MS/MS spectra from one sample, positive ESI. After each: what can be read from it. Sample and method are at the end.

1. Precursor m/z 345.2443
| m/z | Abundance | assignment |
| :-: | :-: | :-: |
| 145.101 | 206 | C11H13+ |
| 159.119 | 150 | C12H15+ |
| 161.133 | 255 | C12H17+ |
| 254.206 | 160 |  |
| 286.241 | 281 |  |
| 291.199 | 260 | C18H27O3+ loss of C4H6 |
| 297.217 | 201 |  |
| 309.217 | 167 |  |
| 327.237 | 1000 | C22H31O2+ loss of H2O |
| 345.245 | 624 | precursor |
Identity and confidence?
Composition C22H33O3+; not identified further. (p = 0.97). It comes off at 4.4 min.
Structure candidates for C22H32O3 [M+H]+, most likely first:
Medrysone, CC(=O)C1CCC2C3CC(C)C4=CC(=O)CCC4(C)C3C(O)CC12C 0.26
CC(C(=O)O)C1CCC2C3CC(=O)C45CC4CCC5(C)C3CCC12C 0.04
CC(=O)C1(C=O)CCC2C3CCC4CC(=O)CCC4(C)C3CCC21C 0.03
none of these 0.67

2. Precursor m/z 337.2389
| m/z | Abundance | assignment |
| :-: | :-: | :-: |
| 131.089 | 208 |  |
| 171.121 | 163 |  |
| 255.214 | 192 | C19H27+ loss of CH6O4 |
| 263.215 | 211 |  |
| 265.217 | 248 | C17H29O2+ loss of C3H4O2 |
| 275.206 | 303 |  |
| 301.218 | 1000 | C20H29O2+ loss of 2 H2O |
| 302.221 | 206 |  |
| 319.229 | 646 | C20H31O3+ loss of H2O |
| 320.234 | 367 |  |
Annotation?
Composition C20H33O4+; not identified further. (p = 1.00). It comes off at 4.9 min.

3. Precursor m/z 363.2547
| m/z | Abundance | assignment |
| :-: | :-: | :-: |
| 145.105 | 465 |  |
| 159.118 | 263 | C12H15+ |
| 253.198 | 362 | C19H25+ |
| 271.215 | 217 |  |
| 327.235 | 1000 | C22H31O2+ loss of 2 H2O |
| 328.231 | 169 |  |
| 345.244 | 1000 | C22H33O3+ loss of H2O |
| 346.248 | 332 |  |
| 361.190 | 197 |  |
| 361.234 | 169 |  |
What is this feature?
Composition C22H35O4+; not identified further. (p = 0.99). It comes off at 5.0 min.

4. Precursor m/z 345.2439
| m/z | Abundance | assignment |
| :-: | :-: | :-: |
| 107.086 | 133 | C8H11+ |
| 119.086 | 173 | C9H11+ |
| 145.097 | 183 |  |
| 213.160 | 139 |  |
| 253.201 | 324 |  |
| 271.207 | 225 | C19H27O+ loss of C3H6O2 |
| 309.205 | 152 |  |
| 327.235 | 1000 | C22H31O2+ loss of H2O |
| 328.238 | 185 |  |
| 345.243 | 701 | precursor |
Best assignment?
Composition C22H33O3+; not identified further. (p = 0.92). It comes off at 5.0 min.

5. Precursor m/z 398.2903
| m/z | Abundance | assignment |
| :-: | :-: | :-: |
| 253.196 | 221 | C19H25+ |
| 272.126 | 254 |  |
| 327.233 | 866 | C22H31O2+ loss of H9NO3 |
| 328.240 | 196 |  |
| 329.239 | 119 |  |
| 345.245 | 1000 | C22H33O3+ loss of 2 H2O + NH3 |
| 363.252 | 462 | C22H35O4+ loss of H2O + NH3 |
| 364.259 | 137 |  |
| 379.271 | 114 |  |
| 396.285 | 195 |  |
Identity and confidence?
Composition C22H40NO5+; not identified further. (p = 0.96). It comes off at 5.0 min.

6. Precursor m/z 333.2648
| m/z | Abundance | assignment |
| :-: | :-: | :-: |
| 95.086 | 90 | C7H11+ |
| 123.119 | 108 | C9H15+ |
| 149.136 | 109 |  |
| 243.219 | 180 |  |
| 261.220 | 95 | C18H29O+ loss of H8O4 |
| 279.234 | 1000 | C18H31O2+ loss of 3 H2O |
| 280.238 | 212 |  |
| 297.245 | 581 | C18H33O3+ loss of 2 H2O |
| 298.254 | 121 |  |
| 331.193 | 108 |  |
What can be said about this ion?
C18H37O5+; most likely C18H36O5 as [M+H]+. No structure assigned. Likely class: Fatty Acyls. (p = 0.91). It comes off at 5.1 min.

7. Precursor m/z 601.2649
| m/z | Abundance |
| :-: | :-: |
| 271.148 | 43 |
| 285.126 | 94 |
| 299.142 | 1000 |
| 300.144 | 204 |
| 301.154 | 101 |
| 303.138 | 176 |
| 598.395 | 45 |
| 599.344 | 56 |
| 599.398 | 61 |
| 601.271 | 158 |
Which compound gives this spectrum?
C33H37N4O7+; most likely C33H36N4O7 as [M+H]+. No structure assigned. Likely class: Tetrapyrroles and derivatives. (p = 0.91). It comes off at 5.5 min.

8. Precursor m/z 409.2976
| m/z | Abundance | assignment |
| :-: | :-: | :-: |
| 175.152 | 145 |  |
| 327.270 | 193 | C23H35O+ loss of CH6O4 |
| 355.265 | 1000 | C24H35O2+ loss of 3 H2O |
| 356.266 | 437 |  |
| 357.280 | 222 |  |
| 373.278 | 584 | C24H37O3+ loss of 2 H2O |
| 374.278 | 268 |  |
| 391.286 | 816 | C24H39O4+ loss of H2O |
| 392.290 | 208 |  |
| 409.303 | 127 |  |
What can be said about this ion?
Composition C24H41O5+; not identified further. (p = 1.00). It comes off at 5.9 min.

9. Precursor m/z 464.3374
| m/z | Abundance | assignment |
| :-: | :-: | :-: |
| 185.133 | 129 | C14H17+ |
| 321.253 | 106 |  |
| 428.318 | 1000 | C27H42NO3+ loss of 2 H2O |
| 429.323 | 211 |  |
| 430.328 | 129 |  |
| 446.327 | 338 | C27H44NO4+ loss of H2O |
| 447.337 | 104 |  |
| 461.318 | 105 |  |
| 462.260 | 211 |  |
| 464.336 | 265 | precursor |
What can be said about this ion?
Composition C27H46NO5+; not identified further. Likely class: Steroids and steroid derivatives. (p = 0.97). It comes off at 6.1 min.
Structure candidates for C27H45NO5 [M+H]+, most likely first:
CNCC(=O)C1CC(O)CC2CC(O)C3C4CCC(C(C)CCC(=O)O)C4(C)CCC3C21C 0.06
CC(CCC(=O)NCCC(=O)O)C1CCC2C3CC(O)C4CC(O)CCC4(C)C3CCC12C (in silico) 0.05
Sarcoursodeoxycholic acid, CC(CCC(=O)N(C)CC(=O)O)C1CCC2C3C(O)CC4CC(O)CCC4(C)C3CCC12C 0.04
none of these 0.85

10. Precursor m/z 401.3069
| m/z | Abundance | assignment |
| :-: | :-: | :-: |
| 147.118 | 99 | C11H15+ |
| 159.120 | 198 |  |
| 161.134 | 102 | C12H17+ |
| 199.149 | 90 | C15H19+ |
| 213.166 | 121 | C16H21+ |
| 337.254 | 274 | C24H33O+ loss of C2H8O2 |
| 355.264 | 198 | C24H35O2+ loss of C2H6O |
| 383.296 | 1000 | C26H39O2+ loss of H2O |
| 384.300 | 344 |  |
| 401.308 | 917 |  |
Annotation?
Composition C26H41O3+; not identified further. Likely class: Steroids and steroid derivatives. (p = 1.00). It comes off at 6.5 min.

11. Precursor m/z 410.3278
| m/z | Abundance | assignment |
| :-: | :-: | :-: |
| 175.149 | 46 | C13H19+ |
| 339.271 | 74 | C24H35O+ loss of H9NO3 |
| 355.267 | 40 |  |
| 357.280 | 1000 | C24H37O2+ loss of 2 H2O + NH3 |
| 358.284 | 235 |  |
| 375.291 | 116 | C24H39O3+ loss of H2O + NH3 |
| 410.328 | 120 | precursor |
Best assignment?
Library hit: Deoxycholic acid; C24H40O4; [M+NH4]+; CC(CCC(=O)O)C1CCC2C3CCC4CC(O)CCC4(C)C3CC(O)C12C. It comes off at 6.8 min.

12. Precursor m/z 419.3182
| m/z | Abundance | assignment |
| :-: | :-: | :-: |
| 159.120 | 485 |  |
| 161.134 | 314 | C12H17+ |
| 337.259 | 295 |  |
| 355.265 | 273 | C24H35O2+ loss of C2H8O2 |
| 383.295 | 1000 | C26H39O2+ loss of 2 H2O |
| 401.306 | 812 | C26H41O3+ loss of H2O |
| 402.311 | 391 |  |
| 417.301 | 355 |  |
| 417.342 | 691 |  |
| 419.320 | 606 | precursor |
What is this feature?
Composition C26H43O4+; not identified further. (p = 0.96). It comes off at 7.1 min.

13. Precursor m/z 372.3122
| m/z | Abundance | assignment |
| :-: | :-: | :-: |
| 85.028 | 438 | C4H5O2+ |
| 149.134 | 47 | C11H17+ |
| 211.210 | 70 |  |
| 313.239 | 116 | C18H33O4+ loss of C3H9N |
| 335.213 | 70 |  |
| 337.116 | 43 |  |
| 337.243 | 45 |  |
| 339.260 | 48 |  |
| 354.299 | 72 | C21H40NO3+ loss of H2O |
| 372.314 | 1000 | precursor |
What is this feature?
Composition C21H42NO4+; not identified further. (p = 0.91). It comes off at 7.2 min.

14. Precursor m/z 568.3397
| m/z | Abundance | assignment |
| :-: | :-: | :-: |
| 86.096 | 70 | C5H12N+ |
| 106.050 | 54 | C3H8NO3+ |
| 125.001 | 73 | C2H6O4P+ |
| 146.984 | 61 | C4H4O4P+ |
| 184.075 | 1000 |  |
| 185.079 | 78 |  |
| 385.277 | 54 |  |
| 507.251 | 80 |  |
| 566.322 | 217 |  |
| 568.341 | 580 | precursor |
What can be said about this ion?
Composition C30H51NO7P+; not identified further. (p = 0.99). It comes off at 7.2 min.

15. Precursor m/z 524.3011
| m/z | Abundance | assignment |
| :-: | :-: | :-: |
| 125.002 | 54 | C2H6O4P+ |
| 184.076 | 1000 |  |
| 185.079 | 76 |  |
| 339.292 | 178 | C21H39O3+ |
| 340.296 | 45 |  |
| 419.256 | 50 | C21H40O6P+ |
| 522.357 | 422 |  |
| 524.303 | 63 | precursor |
Best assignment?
C24H47NO9P+; most likely C24H46NO9P as [M+H]+. No structure assigned. (p = 0.98). It comes off at 7.6 min.

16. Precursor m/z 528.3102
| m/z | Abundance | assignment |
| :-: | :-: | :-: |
| 184.074 | 72 | C5H15NO4P+ |
| 340.295 | 116 |  |
| 356.298 | 46 | C24H38NO+ |
| 387.291 | 411 | C25H39O3+ |
| 388.292 | 99 |  |
| 420.261 | 48 |  |
| 510.297 | 168 | C27H45NO6P+ loss of H2O |
| 511.305 | 43 |  |
| 525.304 | 68 |  |
| 528.310 | 1000 | precursor |
Annotation?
Composition C27H47NO7P+; not identified further. Likely class: Glycerophospholipids. (p = 0.99). It comes off at 7.7 min.

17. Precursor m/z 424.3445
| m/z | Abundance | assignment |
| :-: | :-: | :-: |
| 85.029 | 190 | C4H5O2+ |
| 86.031 | 14 |  |
| 133.100 | 24 | C10H13+ |
| 144.096 | 14 |  |
| 157.052 | 16 | C7H9O4+ |
| 280.695 | 15 |  |
| 311.247 | 17 |  |
| 363.261 | 16 |  |
| 381.274 | 15 |  |
| 424.345 | 1000 | precursor |
Best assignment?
Composition C25H46NO4+; not identified further. Likely class: Fatty Acyls. (p = 0.94). It comes off at 7.8 min.

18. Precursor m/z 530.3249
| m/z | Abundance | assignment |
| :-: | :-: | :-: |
| 104.106 | 54 | C5H14NO+ |
| 184.077 | 61 | C12H10NO+ |
| 339.290 | 56 | C21H39O3+ |
| 387.293 | 247 | C25H39O3+ |
| 388.294 | 91 |  |
| 389.307 | 1000 | C25H41O3+ |
| 390.313 | 296 |  |
| 510.296 | 55 |  |
| 528.311 | 500 |  |
| 530.328 | 270 | precursor |
What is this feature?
Composition C27H49NO7P+; not identified further. Likely class: Glycerophospholipids. (p = 0.98). It comes off at 7.8 min.

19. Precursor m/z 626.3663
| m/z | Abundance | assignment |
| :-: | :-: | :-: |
| 122.063 | 301 | C4H9FNO2+ |
| 188.095 | 577 |  |
| 206.104 | 240 |  |
| 220.041 | 267 |  |
| 276.065 | 240 |  |
| 542.328 | 707 |  |
| 543.332 | 293 |  |
| 590.344 | 552 | C36H41FN7+ loss of 2 H2O |
| 608.357 | 302 | C36H43FN7O+ loss of H2O |
| 626.367 | 1000 | precursor |
What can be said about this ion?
Ion C36H45FN7O2+; neutral C36H44FN7O2, RDBE 18; structure open. It comes off at 7.8 min.

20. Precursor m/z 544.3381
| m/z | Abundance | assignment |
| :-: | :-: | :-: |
| 104.109 | 276 | C5H14NO+ |
| 125.003 | 57 |  |
| 146.984 | 88 |  |
| 184.077 | 447 | C12H10NO+ |
| 339.290 | 69 |  |
| 485.266 | 762 | C23H43NaO7P+ loss of C3H9N |
| 486.266 | 182 | C22H42NNaO7P+ loss of C4H10 |
| 541.331 | 79 |  |
| 541.835 | 52 |  |
| 544.339 | 1000 | precursor |
Annotation?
Composition C26H52NNaO7P+; not identified further. Likely class: Glycerophospholipids. (p = 1.00). It comes off at 7.9 min.

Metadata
Organism or sample type: Mus musculus
MS platform: maXis
Study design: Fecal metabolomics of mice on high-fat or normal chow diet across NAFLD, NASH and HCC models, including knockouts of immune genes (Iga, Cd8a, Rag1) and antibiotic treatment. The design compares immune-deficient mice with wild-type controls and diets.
Antibiotics: none
Treatment: high-fat diet
Strain: C57Bl/6
Genotype: Cd8a knockout
Method: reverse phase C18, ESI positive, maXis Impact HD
Extract: ethanol-water (9:1)
Material: feces
Health: NASH, HCC, CD8KO
Time: 11 months
Dataset: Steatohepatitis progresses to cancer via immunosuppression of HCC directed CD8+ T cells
